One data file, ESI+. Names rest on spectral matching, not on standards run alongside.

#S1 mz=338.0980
intense:
156.045 174.056
moderate:
130.068 [C6H12NS+] 132.044 [C8H6NO+] 175.056
faint:
128.049 [C9H6N+] 161.133 [C12H17+] 164.040 165.047 [C8H9N2S+] 318.129
Annotation: Formula only (level 4): C15H16FN3O3S, [M+H]+. Retention time: 4.1 min.

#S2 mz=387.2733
intense:
205.131 [C10H18N2NaO+]
moderate:
178.120 [C9H17NNaO+] 206.134
faint:
179.125 196.133 223.140 285.118
Annotation: Composition C20H36N4NaO2+; not identified further. Estimated probability 0.98. Retention time: 3.7 min.

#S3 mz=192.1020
intense:
135.045 [C8H7O2+] 150.093 [C9H12NO+] 192.102 [C11H14NO2+ (precursor)]
moderate:
107.049 [C7H7O+] 107.071 108.080 [C7H10N+] 134.062 174.092 [C11H12NO+] 181.074
faint:
91.056
Annotation: Composition C11H14NO2+; not identified further. Likely class: Pyridines and derivatives. Estimated probability 1.00. Retention time: 2.6 min.

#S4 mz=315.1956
intense:
187.112 [C13H15O+]
moderate:
171.079 188.115 199.112 [C14H15O+] 213.127 [C15H17O+] 315.193 [C20H27O3+ (precursor)]
faint:
157.067 209.134 [C16H17+] 225.043 227.144 [C16H19O+]
Annotation: Putatively 1,4a-dimethyl-9-oxo-7-propan-2-yl-3,4,10,10a-tetrahydro-2H-phenanthrene-1-carboxylic acid (C20H26O3, [M+H]+): CC(C)c1ccc2c(c1)C(=O)CC1C(C)(C(=O)O)CCCC21C. Retention time: 6.2 min.

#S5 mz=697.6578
intense:
360.326 361.327
moderate:
123.043 [C5H8NaO2+] 295.157
faint:
137.061 [C8H9O2+] 237.112 251.127 265.107 311.149 351.177
Annotation: Composition C44H86N2NaO2+; not identified further. Another ion of the same compound would help confirm this. Estimated probability 0.96. Retention time: 9.2 min.

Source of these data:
Organism or sample type: Diceros bicornis
Instrument: maXis
Preparation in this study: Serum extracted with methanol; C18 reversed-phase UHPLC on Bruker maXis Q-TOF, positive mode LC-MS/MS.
Extract: methanol
Material: serum
Treatment: undigested
Project: SD Zoo - Rhino serum - 2020
Keywords: Rhino, serum metabolome
Repository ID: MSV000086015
